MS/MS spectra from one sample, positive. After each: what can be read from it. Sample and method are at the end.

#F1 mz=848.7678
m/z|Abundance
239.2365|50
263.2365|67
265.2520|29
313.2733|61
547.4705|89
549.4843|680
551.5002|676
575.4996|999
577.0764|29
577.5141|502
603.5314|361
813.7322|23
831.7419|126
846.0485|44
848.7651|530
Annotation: [M+NH4]+ of TG 50:2, C53H98O6 (rule-based lipid annotation). Sum composition; the individual chains are not resolved. Retention 619 s.
Peak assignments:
- 239.2365 = C16H31O+
- 263.2365 = C18H31O+
- 313.2733 = C19H37O3+
- 547.4705 = C35H63O4+
- 603.5314 = C39H71O4+
- 831.7419 = C53H99O6+ (NH3 lost)
- 848.7651 = C53H102NO6+ (precursor)

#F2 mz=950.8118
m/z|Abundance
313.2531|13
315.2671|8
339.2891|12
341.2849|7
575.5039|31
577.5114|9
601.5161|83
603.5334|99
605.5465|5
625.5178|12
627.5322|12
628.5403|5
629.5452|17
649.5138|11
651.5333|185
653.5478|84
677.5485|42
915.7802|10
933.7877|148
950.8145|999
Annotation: triacylglycerol; TG 58:7; C61H104O6; [M+NH4]+. Retention 620 s.
Peak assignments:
- 313.2531 = C22H33O+
- 315.2671 = C22H35O+
- 339.2891 = C21H39O3+
- 575.5039 = C37H67O4+
- 601.5161 = C39H69O4+
- 603.5334 = C39H71O4+
- 625.5178 = C41H69O4+
- 627.5322 = C41H71O4+
- 651.5333 = C43H71O4+
- 653.5478 = C43H73O4+
- 677.5485 = C45H73O4+
- 915.7802 = C61H103O5+ (H2O + NH3 lost)
- 933.7877 = C61H105O6+ (NH3 lost)
- 950.8145 = C61H108NO6+ (precursor)

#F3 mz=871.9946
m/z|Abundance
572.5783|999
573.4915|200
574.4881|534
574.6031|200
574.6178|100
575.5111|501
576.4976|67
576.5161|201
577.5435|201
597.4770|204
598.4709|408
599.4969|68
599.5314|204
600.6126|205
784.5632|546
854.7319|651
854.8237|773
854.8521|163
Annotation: No confident match or formula. Retention 623 s.

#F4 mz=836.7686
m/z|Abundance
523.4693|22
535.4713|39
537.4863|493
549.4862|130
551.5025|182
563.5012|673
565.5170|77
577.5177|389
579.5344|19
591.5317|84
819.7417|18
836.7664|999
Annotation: Level 3: TG 49:1 | C52H98O6 | [M+NH4]+. Sum composition; the individual chains are not resolved. Retention 626 s.
Peak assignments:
- 535.4713 = C34H63O4+
- 537.4863 = C34H65O4+
- 549.4862 = C35H65O4+
- 551.5025 = C35H67O4+
- 563.5012 = C36H67O4+
- 565.5170 = C36H69O4+
- 577.5177 = C37H69O4+
- 591.5317 = C38H71O4+
- 836.7664 = C52H102NO6+ (precursor)

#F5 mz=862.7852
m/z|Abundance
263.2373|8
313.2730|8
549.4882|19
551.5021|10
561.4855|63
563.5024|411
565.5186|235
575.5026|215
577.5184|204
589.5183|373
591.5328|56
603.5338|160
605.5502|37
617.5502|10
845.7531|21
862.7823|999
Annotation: Lipid: TG 51:2 (C54H100O6, [M+NH4]+). Retention 628 s.
Peak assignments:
- 549.4882 = C35H65O4+
- 561.4855 = C36H65O4+
- 563.5024 = C36H67O4+
- 565.5186 = C36H69O4+
- 575.5026 = C37H67O4+
- 577.5184 = C37H69O4+
- 589.5183 = C38H69O4+
- 591.5328 = C38H71O4+
- 603.5338 = C39H71O4+
- 605.5502 = C39H73O4+
- 862.7823 = C54H104NO6+ (precursor)

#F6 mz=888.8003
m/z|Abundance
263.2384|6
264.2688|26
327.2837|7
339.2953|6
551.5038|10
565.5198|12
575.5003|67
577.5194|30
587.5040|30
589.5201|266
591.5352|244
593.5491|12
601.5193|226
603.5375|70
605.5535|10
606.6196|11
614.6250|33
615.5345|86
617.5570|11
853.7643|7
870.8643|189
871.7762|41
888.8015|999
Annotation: Lipid: TG 53:3 (C56H102O6, [M+NH4]+). Retention 631 s.
Peak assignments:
- 264.2688 = C18H34N+
- 565.5198 = C36H69O4+
- 575.5003 = C37H67O4+
- 577.5194 = C37H69O4+
- 587.5040 = C38H67O4+
- 589.5201 = C38H69O4+
- 591.5352 = C38H71O4+
- 593.5491 = C38H73O4+
- 601.5193 = C39H69O4+
- 603.5375 = C39H71O4+
- 606.6196 = C40H80NO2+
- 614.6250 = C42H80NO+
- 615.5345 = C40H71O4+
- 871.7762 = C56H103O6+ (NH3 lost)
- 888.8015 = C56H106NO6+ (precursor)

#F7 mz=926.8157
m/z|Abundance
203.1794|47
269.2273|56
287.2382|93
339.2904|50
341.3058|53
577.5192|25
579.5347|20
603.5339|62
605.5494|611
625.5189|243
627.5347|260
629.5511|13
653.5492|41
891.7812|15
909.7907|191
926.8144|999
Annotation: Lipid: TG 56:5 (C59H104O6, [M+NH4]+). Only the total of carbons and double bonds is known. Retention 632 s.
Peak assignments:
- 203.1794 = C15H23+
- 269.2273 = C20H29+
- 287.2382 = C20H31O+
- 339.2904 = C21H39O3+
- 341.3058 = C21H41O3+
- 577.5192 = C37H69O4+
- 603.5339 = C39H71O4+
- 605.5494 = C39H73O4+
- 625.5189 = C41H69O4+
- 627.5347 = C41H71O4+
- 653.5492 = C43H73O4+
- 909.7907 = C59H105O6+ (NH3 lost)
- 926.8144 = C59H108NO6+ (precursor)

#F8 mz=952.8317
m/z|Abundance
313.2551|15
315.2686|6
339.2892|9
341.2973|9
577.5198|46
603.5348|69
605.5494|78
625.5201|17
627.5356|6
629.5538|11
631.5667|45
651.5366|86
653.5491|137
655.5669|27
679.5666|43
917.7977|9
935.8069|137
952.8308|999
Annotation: triacylglycerol; TG 58:6; C61H106O6; [M+NH4]+. Sum composition; the individual chains are not resolved. Retention 632 s.
Peak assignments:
- 315.2686 = C22H35O+
- 339.2892 = C21H39O3+
- 577.5198 = C37H69O4+
- 603.5348 = C39H71O4+
- 605.5494 = C39H73O4+
- 625.5201 = C41H69O4+
- 627.5356 = C41H71O4+
- 629.5538 = C41H73O4+
- 631.5667 = C41H75O4+
- 651.5366 = C43H71O4+
- 653.5491 = C43H73O4+
- 655.5669 = C43H75O4+
- 679.5666 = C45H75O4+
- 917.7977 = C61H105O5+ (H2O + NH3 lost)
- 935.8069 = C61H107O6+ (NH3 lost)
- 952.8308 = C61H110NO6+ (precursor)

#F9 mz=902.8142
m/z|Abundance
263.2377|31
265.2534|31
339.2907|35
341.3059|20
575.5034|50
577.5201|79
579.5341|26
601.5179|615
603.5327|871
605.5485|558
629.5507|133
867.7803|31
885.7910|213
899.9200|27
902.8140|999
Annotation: triacylglycerol; TG 54:3; C57H104O6; [M+NH4]+. Sum composition; the individual chains are not resolved. Retention 637 s.
Peak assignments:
- 575.5034 = C37H67O4+
- 577.5201 = C37H69O4+
- 601.5179 = C39H69O4+
- 603.5327 = C39H71O4+
- 605.5485 = C39H73O4+
- 629.5507 = C41H73O4+
- 885.7910 = C57H105O6+ (NH3 lost)
- 902.8140 = C57H108NO6+ (precursor)

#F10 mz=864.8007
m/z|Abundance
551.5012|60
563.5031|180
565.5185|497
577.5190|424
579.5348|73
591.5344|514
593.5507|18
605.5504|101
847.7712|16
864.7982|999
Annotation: Level 3: TG 51:1 | C54H102O6 | [M+NH4]+. Only the total of carbons and double bonds is known. Retention 639 s.
Peak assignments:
- 551.5012 = C35H67O4+
- 563.5031 = C36H67O4+
- 565.5185 = C36H69O4+
- 577.5190 = C37H69O4+
- 579.5348 = C37H71O4+
- 591.5344 = C38H71O4+
- 605.5504 = C39H73O4+
- 864.7982 = C54H106NO6+ (precursor)

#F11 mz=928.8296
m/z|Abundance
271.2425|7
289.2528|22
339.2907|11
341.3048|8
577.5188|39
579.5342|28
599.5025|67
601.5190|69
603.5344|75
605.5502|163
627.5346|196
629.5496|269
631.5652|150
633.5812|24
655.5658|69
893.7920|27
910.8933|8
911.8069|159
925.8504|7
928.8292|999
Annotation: Lipid: TG 56:4 (C59H106O6, [M+NH4]+). Retention 639 s.
Peak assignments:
- 289.2528 = C20H33O+
- 577.5188 = C37H69O4+
- 579.5342 = C37H71O4+
- 599.5025 = C39H67O4+
- 601.5190 = C39H69O4+
- 603.5344 = C39H71O4+
- 605.5502 = C39H73O4+
- 627.5346 = C41H71O4+
- 629.5496 = C41H73O4+
- 631.5652 = C41H75O4+
- 633.5812 = C41H77O4+
- 655.5658 = C43H75O4+
- 893.7920 = C59H105O5+ (H2O + NH3 lost)
- 911.8069 = C59H107O6+ (NH3 lost)
- 928.8292 = C59H110NO6+ (precursor)

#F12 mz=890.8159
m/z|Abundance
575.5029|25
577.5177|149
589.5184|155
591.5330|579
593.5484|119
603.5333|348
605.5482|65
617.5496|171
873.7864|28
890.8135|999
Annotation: [M+NH4]+ of TG 53:2, C56H104O6 (rule-based lipid annotation). Retention 642 s.
Peak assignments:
- 575.5029 = C37H67O4+
- 577.5177 = C37H69O4+
- 589.5184 = C38H69O4+
- 591.5330 = C38H71O4+
- 593.5484 = C38H73O4+
- 603.5333 = C39H71O4+
- 605.5482 = C39H73O4+
- 617.5496 = C40H73O4+
- 873.7864 = C56H105O6+ (NH3 lost)
- 890.8135 = C56H108NO6+ (precursor)

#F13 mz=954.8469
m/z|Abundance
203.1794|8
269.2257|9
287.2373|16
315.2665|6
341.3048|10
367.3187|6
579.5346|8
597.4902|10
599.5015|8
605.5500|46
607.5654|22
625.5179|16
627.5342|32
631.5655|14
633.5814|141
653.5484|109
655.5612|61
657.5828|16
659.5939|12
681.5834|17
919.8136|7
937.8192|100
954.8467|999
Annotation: triacylglycerol; TG 58:5; C61H108O6; [M+NH4]+. Only the total of carbons and double bonds is known. Retention 645 s.
Peak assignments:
- 203.1794 = C15H23+
- 269.2257 = C20H29+
- 287.2373 = C20H31O+
- 341.3048 = C21H41O3+
- 367.3187 = C23H43O3+
- 579.5346 = C37H71O4+
- 597.4902 = C39H65O4+
- 599.5015 = C39H67O4+
- 605.5500 = C39H73O4+
- 607.5654 = C39H75O4+
- 625.5179 = C41H69O4+
- 627.5342 = C41H71O4+
- 631.5655 = C41H75O4+
- 633.5814 = C41H77O4+
- 653.5484 = C43H73O4+
- 657.5828 = C43H77O4+
- 659.5939 = C43H79O4+
- 681.5834 = C45H77O4+
- 919.8136 = C61H107O5+ (H2O + NH3 lost)
- 937.8192 = C61H109O6+ (NH3 lost)
- 954.8467 = C61H112NO6+ (precursor)

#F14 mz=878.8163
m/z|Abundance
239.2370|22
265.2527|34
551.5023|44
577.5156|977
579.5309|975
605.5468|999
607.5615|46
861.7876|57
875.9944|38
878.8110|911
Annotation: Lipid: TG 52:1 (C55H104O6, [M+NH4]+). Only the total of carbons and double bonds is known. Retention 647 s.
Peak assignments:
- 551.5023 = C35H67O4+
- 861.7876 = C55H105O6+ (NH3 lost)
- 878.8110 = C55H108NO6+ (precursor)

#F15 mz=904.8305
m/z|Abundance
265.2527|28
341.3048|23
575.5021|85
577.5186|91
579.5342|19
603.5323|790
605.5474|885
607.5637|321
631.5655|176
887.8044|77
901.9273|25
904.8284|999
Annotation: Lipid: TG 54:2 (C57H106O6, [M+NH4]+). Sum composition; the individual chains are not resolved. Retention 649 s.
Peak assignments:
- 575.5021 = C37H67O4+
- 577.5186 = C37H69O4+
- 603.5323 = C39H71O4+
- 605.5474 = C39H73O4+
- 607.5637 = C39H75O4+
- 631.5655 = C41H75O4+
- 887.8044 = C57H107O6+ (NH3 lost)
- 904.8284 = C57H110NO6+ (precursor)

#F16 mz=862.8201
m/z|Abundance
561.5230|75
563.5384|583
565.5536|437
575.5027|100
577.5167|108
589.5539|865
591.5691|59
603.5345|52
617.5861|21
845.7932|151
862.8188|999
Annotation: Lipid TG O-52:2 (C55H104O5, [M+NH4]+), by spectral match. Only the total of carbons and double bonds is known. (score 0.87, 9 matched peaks). Retention 657 s.
Peak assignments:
- 561.5230 = C37H69O3+
- 563.5384 = C37H71O3+
- 565.5536 = C37H73O3+
- 577.5167 = C37H69O4+
- 589.5539 = C39H73O3+
- 591.5691 = C39H75O3+
- 862.8188 = C55H108NO5+ (precursor)

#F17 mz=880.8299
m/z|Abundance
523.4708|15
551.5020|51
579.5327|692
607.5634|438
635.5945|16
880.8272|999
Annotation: [M+NH4]+ of TG 52:0, C55H106O6 (rule-based lipid annotation). Only the total of carbons and double bonds is known. Retention 660 s.
Peak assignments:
- 551.5020 = C35H67O4+
- 579.5327 = C37H71O4+
- 607.5634 = C39H75O4+
- 880.8272 = C55H110NO6+ (precursor)

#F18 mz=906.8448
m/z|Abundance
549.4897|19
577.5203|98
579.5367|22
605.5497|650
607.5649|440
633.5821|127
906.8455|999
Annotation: Lipid: TG 54:1 (C57H108O6, [M+NH4]+). Retention 662 s.
Peak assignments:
- 577.5203 = C37H69O4+
- 605.5497 = C39H73O4+
- 607.5649 = C39H75O4+
- 633.5821 = C41H77O4+
- 906.8455 = C57H112NO6+ (precursor)

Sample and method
Run type: pooled QC
Data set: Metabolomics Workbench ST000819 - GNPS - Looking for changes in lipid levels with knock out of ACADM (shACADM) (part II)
